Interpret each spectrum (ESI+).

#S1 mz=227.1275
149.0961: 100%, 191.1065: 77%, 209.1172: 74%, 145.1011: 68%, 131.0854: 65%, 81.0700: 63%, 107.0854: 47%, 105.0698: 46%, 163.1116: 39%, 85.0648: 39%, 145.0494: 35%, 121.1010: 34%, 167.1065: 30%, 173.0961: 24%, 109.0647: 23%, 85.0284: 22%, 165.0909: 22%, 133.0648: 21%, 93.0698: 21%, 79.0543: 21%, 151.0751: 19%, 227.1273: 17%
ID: Likely formula C12H18O4 ([M+H]+, ion C12H19O4+). Confidence 0.82. Observed at 1.9 min.
Structure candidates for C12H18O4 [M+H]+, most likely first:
12-hydroxyjasmonic acid, O=C(O)CC1CCC(=O)C1CC=CCCO: 0.13
5-[2-(5-acetyloxolan-2-yl)ethyl]oxolan-2-one, CC(=O)C1CCC(CCC2CCC(=O)O2)O1: 0.03
none of these: 0.84

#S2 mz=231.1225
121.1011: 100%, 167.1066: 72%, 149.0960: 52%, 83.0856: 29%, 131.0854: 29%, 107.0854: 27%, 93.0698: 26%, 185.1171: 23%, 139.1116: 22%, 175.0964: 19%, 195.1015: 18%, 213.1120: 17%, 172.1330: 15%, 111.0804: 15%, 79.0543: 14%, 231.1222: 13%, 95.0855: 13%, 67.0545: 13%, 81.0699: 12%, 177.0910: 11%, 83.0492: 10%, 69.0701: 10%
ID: The ion is C11H19O5+. Confidence 0.99. Observed at 1.9 min.

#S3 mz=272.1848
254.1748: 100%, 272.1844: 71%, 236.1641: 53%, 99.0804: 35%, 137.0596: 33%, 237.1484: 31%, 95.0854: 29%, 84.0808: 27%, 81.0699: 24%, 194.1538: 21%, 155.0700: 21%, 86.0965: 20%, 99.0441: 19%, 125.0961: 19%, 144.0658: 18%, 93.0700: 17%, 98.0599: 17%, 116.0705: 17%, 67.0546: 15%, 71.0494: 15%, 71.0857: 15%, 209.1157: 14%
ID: The ion is C14H26NO4+. Confidence 0.97. Observed at 1.9 min.

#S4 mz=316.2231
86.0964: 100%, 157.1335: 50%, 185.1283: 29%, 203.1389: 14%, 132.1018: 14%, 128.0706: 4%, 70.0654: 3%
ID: Likely formula C15H29N3O4 ([M+H]+, ion C15H30N3O4+). Confidence 0.98. Observed at 2.0 min.
Structure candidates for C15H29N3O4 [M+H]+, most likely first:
Ala-Ile-Ile, CCC(C)C(NC(=O)C(NC(=O)C(C)N)C(C)CC)C(=O)O: 0.08
Ala-Ile-Leu, CCC(C)C(NC(=O)C(C)N)C(=O)NC(CC(C)C)C(=O)O: 0.06
Ala-Leu-Ile, CCC(C)C(NC(=O)C(CC(C)C)NC(=O)C(C)N)C(=O)O: 0.05
Ala-Leu-Leu, CC(C)CC(NC(=O)C(CC(C)C)NC(=O)C(C)N)C(=O)O: 0.03
none of these: 0.78

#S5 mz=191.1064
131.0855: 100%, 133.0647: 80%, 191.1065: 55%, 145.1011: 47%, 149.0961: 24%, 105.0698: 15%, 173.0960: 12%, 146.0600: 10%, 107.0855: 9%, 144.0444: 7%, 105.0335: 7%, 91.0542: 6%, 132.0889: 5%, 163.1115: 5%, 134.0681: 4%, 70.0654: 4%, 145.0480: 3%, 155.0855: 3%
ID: The ion is C12H15O2+. Confidence 1.00. Co-elutes with S1, which gives this ion as a fragment: possibly formed in the source. Observed at 2.0 min.

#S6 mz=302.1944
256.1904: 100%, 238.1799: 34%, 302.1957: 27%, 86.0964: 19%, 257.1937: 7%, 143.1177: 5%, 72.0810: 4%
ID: Likely formula C15H27NO5 ([M+H]+, ion C15H28NO5+). Confidence 0.94. Observed at 2.0 min.

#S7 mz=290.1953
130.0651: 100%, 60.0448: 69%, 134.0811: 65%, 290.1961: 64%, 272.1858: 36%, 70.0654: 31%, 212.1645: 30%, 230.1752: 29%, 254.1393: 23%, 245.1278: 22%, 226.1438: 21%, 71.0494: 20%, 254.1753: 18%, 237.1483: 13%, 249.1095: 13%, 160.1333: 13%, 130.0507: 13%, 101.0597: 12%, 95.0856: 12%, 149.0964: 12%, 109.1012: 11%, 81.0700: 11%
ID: Tentative composition C14H28NO5+. Confidence 0.80. Observed at 2.0 min.

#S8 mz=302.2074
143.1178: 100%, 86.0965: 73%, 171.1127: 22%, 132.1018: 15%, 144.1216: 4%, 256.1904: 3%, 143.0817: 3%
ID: Likely formula C14H27N3O4 ([M+H]+, ion C14H28N3O4+). Confidence 0.99. Observed at 2.0 min.
Structure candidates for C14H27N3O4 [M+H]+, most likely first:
Gly-Ile-Ile, CCC(C)C(NC(=O)C(NC(=O)CN)C(C)CC)C(=O)O: 0.17
Gly-Leu-Ile, CCC(C)C(NC(=O)C(CC(C)C)NC(=O)CN)C(=O)O: 0.05
Gly-Ile-Leu, CCC(C)C(NC(=O)CN)C(=O)NC(CC(C)C)C(=O)O: 0.04
none of these: 0.74

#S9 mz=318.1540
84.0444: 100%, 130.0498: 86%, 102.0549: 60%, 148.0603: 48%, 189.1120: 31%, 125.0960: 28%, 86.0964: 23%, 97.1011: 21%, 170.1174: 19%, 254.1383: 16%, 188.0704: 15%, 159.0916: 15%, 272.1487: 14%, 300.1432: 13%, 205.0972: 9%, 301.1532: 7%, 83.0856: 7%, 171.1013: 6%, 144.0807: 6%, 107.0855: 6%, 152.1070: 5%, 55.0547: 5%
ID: Likely formula C14H23NO7 ([M+H]+, ion C14H24NO7+). Likely class: Carboxylic acids and derivatives. Confidence 0.99. Observed at 2.0 min.
Structure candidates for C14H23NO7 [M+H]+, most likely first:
O=C(O)CCCCCCCC(=O)NC(CCC(=O)O)C(=O)O (in silico): 0.22
none of these: 0.78

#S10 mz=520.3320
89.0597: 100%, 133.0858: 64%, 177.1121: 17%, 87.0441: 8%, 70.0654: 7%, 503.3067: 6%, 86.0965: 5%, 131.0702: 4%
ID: The ion is C22H50NO12+. Likely class: Organooxygen compounds. Confidence 0.98. Observed at 2.0 min.

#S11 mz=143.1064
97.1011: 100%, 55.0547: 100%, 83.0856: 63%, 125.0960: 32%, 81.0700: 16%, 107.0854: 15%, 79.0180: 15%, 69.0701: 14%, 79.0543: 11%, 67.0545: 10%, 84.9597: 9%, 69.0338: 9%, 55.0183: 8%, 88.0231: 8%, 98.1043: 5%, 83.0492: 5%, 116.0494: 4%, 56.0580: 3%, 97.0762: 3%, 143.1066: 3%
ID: Likely formula C8H14O2 ([M+H]+, ion C8H15O2+). Confidence 0.95. Observed at 2.0 min.
Structure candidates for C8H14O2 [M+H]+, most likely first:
CCCC1CCCC(=O)O1: 0.26
gamma-Octanolactone, CCCCC1CCC(=O)O1: 0.13
6,6-dimethyloxepan-2-one, CC1(C)CCCC(=O)OC1: 0.03
none of these: 0.58

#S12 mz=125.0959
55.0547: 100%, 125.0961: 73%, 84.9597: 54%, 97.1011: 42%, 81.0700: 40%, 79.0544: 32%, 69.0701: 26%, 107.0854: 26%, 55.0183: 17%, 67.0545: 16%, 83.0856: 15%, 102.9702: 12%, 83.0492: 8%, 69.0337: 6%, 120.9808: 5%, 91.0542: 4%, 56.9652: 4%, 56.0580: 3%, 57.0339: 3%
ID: The ion is C8H13O+. Confidence 1.00. Co-elutes with S9, which gives this ion as a fragment: possibly formed in the source. Observed at 2.1 min.

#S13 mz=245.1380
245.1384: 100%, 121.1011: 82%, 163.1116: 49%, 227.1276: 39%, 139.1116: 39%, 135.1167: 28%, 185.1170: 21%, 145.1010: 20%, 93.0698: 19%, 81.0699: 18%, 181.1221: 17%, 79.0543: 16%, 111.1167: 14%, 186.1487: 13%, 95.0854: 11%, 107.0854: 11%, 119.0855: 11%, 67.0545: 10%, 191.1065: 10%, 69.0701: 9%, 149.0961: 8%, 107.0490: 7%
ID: Likely formula C12H20O5 ([M+H]+, ion C12H21O5+). Confidence 0.94. Observed at 2.1 min.
Structure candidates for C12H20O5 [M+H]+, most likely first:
Pandangolide 1a, CC1CCCCCC(O)C(=O)C(O)CC(=O)O1: 0.09
6-[5-(carboxymethyl)oxolan-2-yl]hexanoic acid, O=C(O)CCCCCC1CCC(CC(=O)O)O1: 0.05
O=C(O)CCCCCCCC1OC(=O)CC1O: 0.03
none of these: 0.83

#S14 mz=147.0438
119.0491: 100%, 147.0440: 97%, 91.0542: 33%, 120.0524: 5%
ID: The ion is C9H7O2+. Confidence 1.00. Observed at 2.1 min.

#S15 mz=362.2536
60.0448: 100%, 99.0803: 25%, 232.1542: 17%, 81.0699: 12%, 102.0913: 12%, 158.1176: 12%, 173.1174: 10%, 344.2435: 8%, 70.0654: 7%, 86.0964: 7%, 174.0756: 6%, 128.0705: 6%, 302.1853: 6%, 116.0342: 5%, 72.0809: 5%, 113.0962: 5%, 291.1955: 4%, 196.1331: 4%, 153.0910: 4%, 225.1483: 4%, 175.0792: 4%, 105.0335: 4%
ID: Likely formula C18H35NO6 ([M+H]+, ion C18H36NO6+). Confidence 0.74. Observed at 2.1 min.
Structure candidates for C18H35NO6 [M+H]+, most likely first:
Broussonetine E, O=C(CCCO)CCCCCCCCC(O)C1NC(CO)C(O)C1O: 0.14
Broussonetine F, O=C(CCCCO)CCCCCCCC(O)C1NC(CO)C(O)C1O: 0.11
none of these: 0.75

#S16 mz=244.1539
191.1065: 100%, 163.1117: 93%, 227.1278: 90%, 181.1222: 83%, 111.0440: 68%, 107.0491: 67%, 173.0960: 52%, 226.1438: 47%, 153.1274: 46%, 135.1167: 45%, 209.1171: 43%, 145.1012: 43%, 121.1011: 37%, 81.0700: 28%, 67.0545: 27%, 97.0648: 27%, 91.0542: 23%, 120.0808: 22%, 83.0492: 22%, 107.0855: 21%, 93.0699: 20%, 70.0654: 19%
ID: The ion is C12H22NO4+. Confidence 1.00. Observed at 2.1 min.

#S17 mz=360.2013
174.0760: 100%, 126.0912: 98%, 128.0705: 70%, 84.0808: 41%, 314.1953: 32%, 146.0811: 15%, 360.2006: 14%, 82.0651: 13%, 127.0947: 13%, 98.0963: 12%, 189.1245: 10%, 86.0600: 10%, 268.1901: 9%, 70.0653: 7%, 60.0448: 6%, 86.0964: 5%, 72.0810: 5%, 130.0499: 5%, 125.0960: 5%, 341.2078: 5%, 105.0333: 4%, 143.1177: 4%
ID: Tentative composition C17H30NO7+. Confidence 0.80. Observed at 2.1 min.

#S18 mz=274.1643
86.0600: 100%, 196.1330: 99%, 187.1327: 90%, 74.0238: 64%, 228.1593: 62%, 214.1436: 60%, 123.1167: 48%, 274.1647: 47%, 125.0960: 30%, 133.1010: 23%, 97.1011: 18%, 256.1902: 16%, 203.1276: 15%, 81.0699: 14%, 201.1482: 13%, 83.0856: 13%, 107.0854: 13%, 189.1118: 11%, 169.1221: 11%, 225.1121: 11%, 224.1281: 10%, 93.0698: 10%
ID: Likely formula C13H23NO5 ([M+H]+, ion C13H24NO5+). Confidence 0.96. Observed at 2.1 min.

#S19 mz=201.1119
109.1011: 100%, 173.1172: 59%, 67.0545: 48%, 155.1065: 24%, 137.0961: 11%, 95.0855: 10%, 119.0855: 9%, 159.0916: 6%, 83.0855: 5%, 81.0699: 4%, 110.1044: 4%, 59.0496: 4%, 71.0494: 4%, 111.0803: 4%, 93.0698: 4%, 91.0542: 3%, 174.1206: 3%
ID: The ion is C10H17O4+. Confidence 1.00. Observed at 2.1 min.

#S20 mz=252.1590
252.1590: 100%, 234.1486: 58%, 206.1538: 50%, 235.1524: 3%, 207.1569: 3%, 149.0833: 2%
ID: Likely formula C14H21NO3 ([M+H]+, ion C14H22NO3+). Confidence 0.93. Observed at 2.2 min.
Structure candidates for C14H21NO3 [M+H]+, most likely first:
CC(C)CC(NCCc1ccc(O)cc1)C(=O)O: 0.10
8-(5-hydroxy-6-methyl-2-pyridinyl)octanoic acid, Cc1nc(CCCCCCCC(=O)O)ccc1O: 0.06
2-[(2-hydroxy-2-phenylethyl)amino]-4-methylpentanoic acid, CC(C)CC(NCC(O)c1ccccc1)C(=O)O: 0.05
none of these: 0.79

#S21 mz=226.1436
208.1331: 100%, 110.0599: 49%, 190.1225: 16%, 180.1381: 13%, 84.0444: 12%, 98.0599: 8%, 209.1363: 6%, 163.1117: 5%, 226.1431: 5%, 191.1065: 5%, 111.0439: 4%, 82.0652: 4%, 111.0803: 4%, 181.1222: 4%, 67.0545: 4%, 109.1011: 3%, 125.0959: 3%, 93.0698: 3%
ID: The ion is C12H20NO3+. Confidence 1.00. Co-elutes with S16, which gives this ion as a fragment: possibly formed in the source. Observed at 2.2 min.

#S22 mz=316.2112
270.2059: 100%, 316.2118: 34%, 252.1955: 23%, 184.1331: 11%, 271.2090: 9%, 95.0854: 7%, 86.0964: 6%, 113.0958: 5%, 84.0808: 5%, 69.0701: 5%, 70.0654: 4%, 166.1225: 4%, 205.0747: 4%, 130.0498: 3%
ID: Likely formula C16H29NO5 ([M+H]+, ion C16H30NO5+). Likely class: Carboxylic acids and derivatives. Confidence 0.88. Observed at 2.2 min.

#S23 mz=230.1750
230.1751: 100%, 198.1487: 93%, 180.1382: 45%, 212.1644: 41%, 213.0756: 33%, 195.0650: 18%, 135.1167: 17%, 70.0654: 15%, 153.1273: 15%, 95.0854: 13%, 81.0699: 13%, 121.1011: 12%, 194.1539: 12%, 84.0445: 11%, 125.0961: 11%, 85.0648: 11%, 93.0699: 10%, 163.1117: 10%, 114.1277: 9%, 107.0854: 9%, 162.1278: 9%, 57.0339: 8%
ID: The ion is C12H24NO3+. Confidence 0.98. Observed at 2.2 min.

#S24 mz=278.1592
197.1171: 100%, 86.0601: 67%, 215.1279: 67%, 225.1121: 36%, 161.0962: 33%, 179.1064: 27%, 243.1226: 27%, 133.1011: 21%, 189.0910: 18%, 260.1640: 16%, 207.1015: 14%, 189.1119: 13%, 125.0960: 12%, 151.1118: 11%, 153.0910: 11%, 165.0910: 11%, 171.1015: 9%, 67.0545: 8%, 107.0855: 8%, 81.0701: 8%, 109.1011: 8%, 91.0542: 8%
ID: The ion is C12H24NO6+. Confidence 0.97. Observed at 2.2 min.

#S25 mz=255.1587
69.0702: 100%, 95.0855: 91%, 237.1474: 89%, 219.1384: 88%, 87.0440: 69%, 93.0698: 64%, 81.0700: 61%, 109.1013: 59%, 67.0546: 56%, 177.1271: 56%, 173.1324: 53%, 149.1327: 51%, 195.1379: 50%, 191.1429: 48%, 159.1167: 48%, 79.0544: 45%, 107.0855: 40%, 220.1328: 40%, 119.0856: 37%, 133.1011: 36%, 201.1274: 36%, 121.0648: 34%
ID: The ion is C14H23O4+. Confidence 0.99. Observed at 2.2 min.

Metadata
Source given for the study: environmental samples
Mass spectrometer: Q Exactive
Preparation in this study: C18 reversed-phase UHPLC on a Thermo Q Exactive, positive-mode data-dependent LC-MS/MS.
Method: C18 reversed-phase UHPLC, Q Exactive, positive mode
Project: EMP 500 Metabolomics
MassIVE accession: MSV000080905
